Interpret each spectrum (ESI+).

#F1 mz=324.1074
124.076 <9>(C7H10NO+) 136.076 <2> 145.029 <12>(C9H5O2+) 164.071 <32>(C9H10NO2+) 165.075 <9> 177.055 <100>(C10H9O3+) 182.082 <34>(C9H12NO3+) 183.085 <10> 278.098 <3> 306.135 <2>
-> C15H18NO7+; most likely C15H17NO7 as [M+H]+. No structure assigned. (p = 0.96). Observed at 10.1 min.
Structure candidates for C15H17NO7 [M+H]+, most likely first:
COc1cc(C=CC(=O)NC(CCC(=O)O)C(=O)O)ccc1O: 0.44
something else: 0.56

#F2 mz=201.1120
67.055 <9>(C5H7+) 81.071 <13>(C6H9+) 91.055 <5>(C7H7+) 93.070 <8>(C7H9+) 95.050 <3>(C6H7O+) 95.086 <21>(C7H11+) 97.065 <3>(C6H9O+) 99.045 <4>(C5H7O2+) 99.081 <2> 101.024 <3> 109.102 <87>(C8H13+ (loss of C2H4O4)) 111.044 <5> 119.086 <28>(C9H11+ (loss of CH6O4)) 121.102 <5>(C9H13+ (loss of CH4O4)) 123.081 <2>(C8H11O+ (loss of C2H6O3)) 125.060 <8> 137.096 <100>(C9H13O+ (loss of CH2O2 + H2O)) 147.081 <12>(C10H11O+ (loss of 3 H2O)) 155.107 <21>(C9H15O2+ (loss of CH2O2)) 165.091 <35>(C10H13O2+ (loss of 2 H2O)) 183.102 <6>(C10H15O3+ (loss of H2O)) 201.113 <5>(C10H17O4+ precursor)
-> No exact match. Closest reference: Azelaic acid, O=C(O)CCCCCCCC(=O)O ([M+H]+ 189.1121), shifted by +12.0000 (+C). Ion C10H17O4+, neutral C10H16O4. The link is tentative. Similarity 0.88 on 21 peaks. Observed at 10.1 min.

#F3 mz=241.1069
81.034 <18>(C5H5O+) 91.055 <8>(C7H7+) 93.070 <8>(C7H9+) 99.045 <8>(C5H7O2+) 107.086 <7>(C8H11+) 117.070 <100>(C9H9+) 119.086 <12>(C9H11+) 121.065 <11>(C8H9O+) 123.081 <9>(C8H11O+) 131.086 <12>(C10H11+) 135.081 <22>(C9H11O+) 149.096 <19>(C10H13O+ (loss of C2H4O4)) 159.081 <11>(C11H11O+ (loss of CH6O4)) 161.096 <7>(C11H13O+ (loss of CH4O4)) 163.076 <36>(C10H11O2+ (loss of C2H6O3)) 177.091 <43>(C11H13O2+ (loss of CH2O2 + H2O)) 181.050 <5>(C9H9O4+ (loss of C3H8O)) 181.086 <6>(C10H13O3+ (loss of C2H4O2)) 195.101 <45>(C11H15O3+ (loss of CH2O2)) 205.086 <16>(C12H13O3+ (loss of 2 H2O)) 223.097 <8>(C12H15O4+ (loss of H2O)) 241.104 <10>
-> C12H17O5+; most likely C12H16O5 as [M+H]+. No structure assigned. (p = 0.95). Observed at 10.1 min.

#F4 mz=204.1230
67.055 <2> 79.055 <6>(C6H7+) 81.071 <19>(C6H9+) 87.045 <3> 93.071 <2> 95.086 <20>(C7H11+) 101.024 <3> 105.070 <7>(C8H9+ (loss of CH9NO4)) 109.065 <7>(C7H9O+ (loss of C2H9NO3)) 109.102 <3> 123.081 <100>(C8H11O+ (loss of CH7NO3)) 124.084 <2> 131.086 <3> 136.062 <3> 138.055 <2> 141.091 <39>(C8H13O2+ (loss of CH5NO2)) 146.060 <2> 151.076 <33>(C9H11O2+ (loss of 2 H2O + NH3)) 159.081 <7> 169.086 <39>(C9H13O3+ (loss of H2O + NH3)) 187.097 <70>(C9H15O4+ (loss of NH3)) 188.071 <3>
-> Composition C9H18NO4+; not identified further. (p = 1.00). Observed at 10.1 min.

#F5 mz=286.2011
60.082 <10>(C3H10N+) 85.029 <100>(C4H5O2+) 97.102 <6>(C7H13+) 125.096 <5>(C8H13O+) 144.102 <2> 227.128 <12>(C12H19O4+ (loss of C3H9N)) 286.202 <21>(C15H28NO4+ precursor)
-> Composition C15H28NO4+; not identified further. Class: Fatty Acyls. (p = 1.00). Observed at 10.1 min.

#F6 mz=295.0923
69.071 <4>(C5H9+) 70.030 <8>(C3H4NO+) 84.081 <9> 86.097 <5> 88.040 <52>(C3H6NO2+) 94.066 <50>(C6H8N+) 104.035 <18>(C3H6NO3+) 116.035 <3>(C4H6NO3+) 120.045 <6>(C7H6NO+) 120.081 <7> 130.050 <5>(C5H8NO3+) 142.159 <15> 143.163 <5> 146.060 <100>(C9H8NO+) 150.055 <7>(C8H8NO2+) 151.112 <3> 156.029 <11> 174.040 <27>(C6H8NO5+) 174.055 <63>(C10H8NO2+) 192.066 <11>(C10H10NO3+) 202.035 <10>(C7H8NO6+ (loss of C6H7N)) 258.128 <3>
-> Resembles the [M+H]+ spectrum of a known compound (CC(=O)NC(CC(=O)c1ccccc1N)C(=O)O, m/z 251.1026); the precursor differs by +CO2. Ion C13H15N2O6+, neutral C13H14N2O6. Likely change: a carboxyl group added. Treat the relationship as a lead only. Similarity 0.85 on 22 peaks. Observed at 10.1 min.

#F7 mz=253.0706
81.071 <9>(C6H9+) 93.070 <8>(C7H9+) 95.086 <9> 119.086 <8>(C9H11+) 133.102 <11> 147.117 <9> 165.055 <100>(C9H9O3+ (loss of C3H4O3)) 171.117 <8> 175.112 <11> 189.055 <58>(C11H9O3+ (loss of CH2O2 + H2O)) 189.091 <13> 189.127 <11> 193.050 <14>(C10H9O4+ (loss of C2H4O2)) 199.076 <8> 217.050 <57>(C12H9O4+ (loss of 2 H2O)) 217.085 <14> 217.122 <12> 225.124 <12> 234.149 <10> 235.060 <20>(C12H11O5+ (loss of H2O)) 236.038 <20> 253.072 <57>(C12H13O6+ precursor)
-> Composition C12H13O6+; not identified further. (p = 0.98). Observed at 10.1 min.

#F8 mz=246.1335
69.071 <5>(C5H9+) 71.050 <8>(C4H7O+) 86.097 <100>(C5H12N+) 87.045 <6>(C4H7O2+) 91.055 <4>(C7H7+) 97.029 <8>(C5H5O2+) 114.055 <7>(C5H8NO2+) 119.086 <4>(C9H11+) 121.102 <10>(C9H13+) 122.105 <4> 132.066 <8>(C5H10NO3+) 132.102 <9>(C6H14NO2+) 133.102 <27>(C10H13+) 147.117 <7> 151.112 <6>(C10H15O+ (loss of CH5NO4)) 163.112 <5> 165.091 <5>(C10H13O2+ (loss of CH7NO3)) 175.112 <8> 182.118 <31>(C10H16NO2+ (loss of CH2O2 + H2O)) 193.123 <16> 200.129 <28>(C10H18NO3+ (loss of CH2O2)) 211.133 <5>
-> C11H20NO5+; most likely C11H19NO5 as [M+H]+. No structure assigned. (p = 0.96). Observed at 10.2 min.

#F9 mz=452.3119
70.066 <14>(C4H8N+) 84.082 <5>(C5H10N+) 86.097 <18>(C5H12N+) 95.061 <4> 95.086 <3> 100.076 <16>(C5H10NO+) 110.072 <67>(C5H8N3+) 112.087 <3> 116.071 <4> 125.000 <3> 146.081 <67>(C6H12NO3+) 150.092 <3> 155.071 <3> 156.077 <100>(C6H10N3O2+) 213.124 <6>(C10H17N2O3+) 213.160 <3> 214.127 <3> 241.156 <4> 259.166 <13>(C12H23N2O4+) 348.192 <8> 425.241 <6> 452.314 <69>(C24H42N3O5+ precursor)
-> C24H42N3O5+; most likely C24H41N3O5 as [M+H]+. No structure assigned. (p = 0.85). Observed at 10.2 min.

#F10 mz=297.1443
84.081 <6>(C5H10N+) 120.081 <6>(C8H10N+) 130.087 <3> 134.097 <98>(C9H12N+) 146.097 <5>(C10H12N+) 148.112 <2> 174.092 <5>(C11H12NO+) 175.087 <5>(C10H11N2O+) 176.107 <2> 191.119 <7>(C11H15N2O+) 192.102 <100>(C11H14NO2+) 193.106 <3> 197.129 <36>(C10H17N2O2+) 209.045 <3> 209.129 <16>(C11H17N2O2+ (loss of C3H4O3)) 221.129 <3> 237.124 <2> 239.139 <42>(C12H19N2O3+ (loss of C2H2O2)) 251.140 <16>(C13H19N2O3+ (loss of CH2O2)) 255.134 <15>(C12H19N2O4+ (loss of C2H2O)) 279.135 <6>(C14H19N2O4+ (loss of H2O)) 297.145 <6>(C14H21N2O5+ precursor)
-> C14H21N2O5+; most likely C14H20N2O5 as [M+H]+. No structure assigned. (p = 0.99). Observed at 10.2 min.
Structure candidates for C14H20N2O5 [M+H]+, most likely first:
CC(=O)NC(CCCCn1cccc1C(=O)CO)C(=O)O (in silico): 0.11
CC(=O)NC(CCCCn1c(C=O)ccc1CO)C(=O)O (in silico): 0.03
something else: 0.86

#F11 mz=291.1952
57.034 <23>(C3H5O+) 67.055 <19>(C5H7+) 79.055 <17>(C6H7+) 81.071 <35>(C6H9+) 91.055 <18>(C7H7+) 93.071 <24>(C7H9+) 95.086 <21>(C7H11+) 105.070 <22>(C8H9+) 107.086 <23>(C8H11+) 109.065 <79>(C7H9O+) 117.070 <18>(C9H9+) 119.086 <20>(C9H11+) 131.086 <38>(C10H11+) 135.081 <100>(C9H11O+) 143.086 <16>(C11H11+) 145.101 <33>(C11H13+) 149.096 <21>(C10H13O+) 157.101 <17>(C12H13+) 161.096 <27>(C11H13O+) 217.159 <44>(C15H21O+ (loss of C3H6O2)) 273.186 <39>(C18H25O2+ (loss of H2O)) 291.194 <32>(C18H27O3+ precursor)
-> The ion is best explained as C18H27O3+. Observed at 10.2 min.

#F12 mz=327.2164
57.034 <31>(C3H5O+) 67.055 <21>(C5H7+) 69.071 <14>(C5H9+) 71.050 <16>(C4H7O+) 79.055 <20>(C6H7+) 81.071 <28>(C6H9+) 89.060 <20> 93.071 <30>(C7H9+) 95.086 <100>(C7H11+) 97.065 <15>(C6H9O+) 97.102 <24>(C7H13+) 107.086 <22>(C8H11+) 109.065 <16>(C7H9O+) 121.102 <17>(C9H13+) 123.081 <61>(C8H11O+) 125.096 <40>(C8H13O+) 135.081 <15>(C9H11O+) 141.091 <20>(C8H13O2+) 189.113 <28> 221.154 <57> 273.185 <20> 291.196 <19>
-> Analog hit: FA 18:3;O2 | [M+H-H2O]+ | delta +34.0055 | +H2O2. That gives C18H31O5+. Treat the relationship as a lead only. Observed at 10.2 min.

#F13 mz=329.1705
70.066 <100>(C4H8N+) 72.082 <2> 81.071 <2> 84.081 <2> 86.097 <6>(C5H12N+) 93.070 <2> 95.086 <4> 98.985 <5> 101.024 <4> 107.086 <2> 109.102 <4> 116.071 <27>(C5H10NO2+) 121.102 <2> 123.081 <2> 125.096 <3> 154.123 <11>(C9H16NO+) 170.081 <99>(C8H12NO3+) 182.118 <7>(C10H16NO2+) 186.113 <7>(C9H16NO3+) 190.033 <2> 198.077 <72>(C9H12NO4+) 311.161 <10>(C15H23N2O5+ (loss of H2O))
-> C15H25N2O6+; most likely C15H24N2O6 as [M+H]+. No structure assigned. (p = 0.97). Observed at 10.2 min.

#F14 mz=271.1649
70.066 <44>(C4H8N+) 81.071 <3> 97.065 <2> 112.076 <100>(C6H10NO+) 116.071 <2> 123.081 <3> 126.092 <20>(C7H12NO+) 137.060 <2> 140.071 <45>(C7H10NO2+) 154.087 <8>(C8H12NO2+) 175.112 <2> 189.128 <4> 191.071 <2> 193.123 <3> 209.081 <6> 211.133 <2> 217.122 <2> 219.066 <2> 235.144 <5> 237.076 <2> 253.157 <2> 254.012 <3>
-> C13H23N2O4+; most likely C13H22N2O4 as [M+H]+. No structure assigned. (p = 0.95). Observed at 10.2 min.

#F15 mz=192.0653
91.055 <3> 105.070 <2> 131.086 <3> 133.101 <31> 146.060 <100>(C9H8NO+ (loss of CH2O2)) 147.064 <2> 147.117 <6> 174.055 <15>(C10H8NO2+ (loss of H2O)) 175.112 <4> 192.066 <4>(C10H10NO3+ precursor)
-> C10H10NO3+; most likely C10H9NO3 as [M+H]+. No structure assigned. (p = 0.99). Observed at 10.2 min.
Structure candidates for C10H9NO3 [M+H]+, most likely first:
5-hydroxyindole-3-acetic acid, O=C(O)Cc1c[nH]c2ccc(O)cc12: 0.43
(2-oxo-2,3-dihydro-1H-indol-3-yl)acetic acid, O=C(O)CC1C(O)=Nc2ccccc21: 0.12
something else: 0.45

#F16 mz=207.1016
67.055 <4> 79.055 <5>(C6H7+) 91.055 <14>(C7H7+) 93.070 <5>(C7H9+) 105.070 <10>(C8H9+) 107.086 <5>(C8H11+) 109.029 <9>(C6H5O2+ (loss of C6H10O)) 117.070 <9>(C9H9+ (loss of C3H6O3)) 119.086 <45>(C9H11+ (loss of C3H4O3)) 125.060 <34> 133.102 <27>(C10H13+ (loss of C2H2O3)) 135.081 <7>(C9H11O+ (loss of C3H4O2)) 137.096 <6> 143.086 <10>(C11H11+ (loss of CH2O2 + H2O)) 147.081 <10>(C10H11O+ (loss of C2H4O2)) 161.096 <100>(C11H13O+ (loss of CH2O2)) 163.112 <6> 165.091 <5>(C10H13O2+ (loss of C2H2O)) 179.107 <25>(C11H15O2+ (loss of CO)) 189.055 <8> 189.091 <29>(C12H13O2+ (loss of H2O)) 207.102 <22>(C12H15O3+ precursor)
-> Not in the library, but it fragments like Terrecyclic Acid (C=C1C(=O)CC2C3CCC(C(=O)O)C12CC3(C)C) offset by -42.0470 = -C3H6. So [M+H]+ of C12H14O3. The formula is firmer than the structure. Observed at 10.2 min.

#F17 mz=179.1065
91.055 <16>(C7H7+ (loss of C4H8O2)) 105.070 <5>(C8H9+ (loss of C3H6O2)) 117.070 <5>(C9H9+ (loss of C2H6O2)) 119.086 <100>(C9H11+ (loss of C2H4O2)) 120.089 <2> 133.101 <30>(C10H13+ (loss of CH2O2)) 137.060 <4>(C8H9O2+ (loss of C3H6)) 137.096 <11>(C9H13O+ (loss of C2H2O)) 161.096 <17>(C11H13O+ (loss of H2O)) 179.107 <27>(C11H15O2+ precursor)
-> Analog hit: 3-hydroxy-4,6-nonadienoic acid | CCC=CC=CC(O)CC(=O)O | [M+H-H2O]+ | delta +26.0157 | +C2H2. Ion formula C11H15O2+. Reads as C2H2 more (two carbons and a double bond). The link is tentative. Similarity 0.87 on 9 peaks. Co-elutes with F16, which gives this ion as a fragment: possibly formed in the source. Observed at 10.2 min.

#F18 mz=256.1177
85.065 <3> 86.097 <8>(C5H12N+) 93.071 <2> 98.061 <3> 124.040 <8>(C6H6NO2+) 126.055 <4> 134.097 <18>(C9H12N+) 135.081 <5>(C9H11O+) 138.092 <4>(C8H12NO+) 143.061 <3> 152.107 <17>(C9H14NO+) 163.076 <9>(C10H11O2+ (loss of C2H7NO3)) 164.070 <5>(C9H10NO2+ (loss of C3H8O3)) 164.107 <11>(C10H14NO+ (loss of C2H4O4)) 182.118 <6>(C10H16NO2+ (loss of C2H2O3)) 192.102 <32>(C11H14NO2+ (loss of CH2O2 + H2O)) 198.113 <33>(C10H16NO3+ (loss of C2H2O2)) 210.085 <3> 210.113 <50>(C11H16NO3+ (loss of CH2O2)) 238.108 <100>(C12H16NO4+ (loss of H2O)) 239.111 <3> 256.118 <37>(C12H18NO5+ precursor)
-> Best ion formula, uncertain: C12H18NO5+. (p = 0.63). Observed at 10.2 min.

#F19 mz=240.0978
69.034 <3> 94.066 <5>(C6H8N+) 95.025 <4>(C4H3N2O+) 113.035 <7>(C4H5N2O2+) 117.070 <2> 126.055 <3> 152.046 <5>(C6H6N3O2+ (loss of C4H8O2)) 165.066 <7>(C8H9N2O2+ (loss of C2H5NO2)) 166.050 <2> 166.098 <4> 176.083 <4> 194.093 <100>(C9H12N3O2+ (loss of CH2O2)) 195.097 <2> 222.088 <3> 240.098 <21>(C10H14N3O4+ precursor)
-> C10H14N3O4+; most likely C10H13N3O4 as [M+H]+. No structure assigned. (p = 0.94). Observed at 10.2 min.

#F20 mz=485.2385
119.086 <13>(C9H11+) 133.101 <3> 137.096 <3> 147.081 <2> 161.096 <12>(C11H13O+) 165.091 <50>(C10H13O2+) 179.107 <100>(C11H15O2+) 189.091 <15>(C12H13O2+) 197.117 <3> 207.102 <33>(C12H15O3+) 225.112 <58>(C12H17O4+) 243.123 <5>(C12H19O5+)
-> Composition C24H37O10+; not identified further. (p = 0.93). Observed at 10.2 min.

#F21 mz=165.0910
91.055 <23>(C7H7+ (loss of C3H6O2)) 93.070 <3> 119.086 <100>(C9H11+ (loss of CH2O2)) 120.089 <3> 137.096 <28>(C9H13O+ (loss of CO)) 147.081 <6>(C10H11O+ (loss of H2O)) 165.091 <7>(C10H13O2+ precursor)
-> Composition C10H13O2+; not identified further. (p = 1.00). Observed at 10.3 min.

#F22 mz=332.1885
81.071 <18>(C6H9+) 93.070 <10>(C7H9+) 95.086 <20>(C7H11+) 107.086 <8>(C8H11+) 109.102 <9>(C8H13+) 121.065 <18>(C8H9O+) 131.086 <8>(C10H11+) 135.081 <15>(C9H11O+) 146.045 <12> 149.133 <21>(C11H17+) 159.117 <16>(C12H15+) 173.133 <58>(C13H17+) 177.128 <9>(C12H17O+) 183.117 <12>(C14H15+) 191.143 <35>(C13H19O+) 195.138 <9>(C12H19O2+) 201.128 <48>(C14H17O+) 209.154 <33>(C13H21O2+) 219.138 <100>(C14H19O2+) 225.076 <13> 237.149 <54>(C14H21O3+ (loss of C2H9NOS)) 255.159 <53>(C14H23O4+ (loss of C2H7NS))
-> Composition C16H30NO4S+; not identified further. (p = 0.90). Observed at 10.3 min.

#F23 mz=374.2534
60.082 <23>(C3H10N+) 62.061 <9>(C2H8NO+) 69.071 <9>(C5H9+) 72.082 <8>(C4H10N+) 81.071 <9>(C6H9+) 85.029 <43>(C4H5O2+) 86.097 <18>(C5H12N+) 93.071 <10>(C7H9+) 95.086 <8>(C7H11+) 97.065 <12>(C6H9O+) 107.086 <12>(C8H11+) 109.102 <8>(C8H13+) 135.117 <59>(C10H15+) 144.102 <11>(C7H14NO2+) 149.133 <14>(C11H17+) 153.128 <31>(C10H17O+) 171.138 <13>(C10H19O2+) 195.139 <8>(C12H19O2+) 219.175 <9> 297.170 <32>(C16H25O5+ (loss of C3H11NO)) 329.187 <11> 374.255 <100>(C19H36NO6+ precursor)
-> CAR 12:1;O2, C19H35NO6, [M+H]+; acylcarnitine by its class-specific fragments. Only the carbons, unsaturation and extra oxygens of the chain are known. Observed at 10.3 min.

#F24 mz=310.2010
60.082 <5>(C3H10N+) 79.055 <5>(C6H7+) 81.071 <6>(C6H9+) 85.029 <100>(C4H5O2+) 93.071 <7>(C7H9+) 99.081 <2> 103.040 <3> 105.070 <6>(C8H9+) 107.086 <4>(C8H11+) 120.081 <2> 121.102 <11>(C9H13+) 131.086 <5>(C10H11+) 144.102 <3> 149.096 <6>(C10H13O+) 157.050 <9>(C7H9O4+) 174.056 <2> 251.128 <6>(C14H19O4+ (loss of C3H9N)) 292.198 <2> 310.202 <17>(C17H28NO4+ precursor)
-> Fragments are those of a acylcarnitine. Mass fits CAR 10:3, C17H27NO4, as [M+H]+. Observed at 10.3 min.

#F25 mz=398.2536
60.082 <36>(C3H10N+) 67.055 <14>(C5H7+) 79.055 <11>(C6H7+) 81.071 <28>(C6H9+) 85.029 <100>(C4H5O2+) 91.055 <10>(C7H7+) 93.070 <18>(C7H9+) 95.086 <14>(C7H11+) 105.070 <9>(C8H9+) 107.086 <16>(C8H11+) 109.102 <11>(C8H13+) 117.070 <12>(C9H9+) 123.117 <11>(C9H15+) 133.101 <25>(C10H13+) 135.117 <12>(C10H15+) 144.102 <12>(C7H14NO2+) 149.133 <11>(C11H17+) 151.112 <12>(C10H15O+) 159.117 <21>(C12H15+) 177.128 <15>(C12H17O+) 283.061 <26> 398.254 <88>(C21H36NO6+ precursor)
-> [M+H]+ of CAR 14:3;O2, C21H35NO6 (rule-based lipid annotation). Only the carbons, unsaturation and extra oxygens of the chain are known. Observed at 10.3 min.

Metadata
Species: Mus musculus
Acquired on: Q-Exactive
Study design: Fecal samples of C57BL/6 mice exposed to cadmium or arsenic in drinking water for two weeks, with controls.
Method: nanoLC Q-Exactive positive DDA
Material: feces
Medium: drinking water
Strain: C57BL/6
Time: 2 weeks exposure
Study: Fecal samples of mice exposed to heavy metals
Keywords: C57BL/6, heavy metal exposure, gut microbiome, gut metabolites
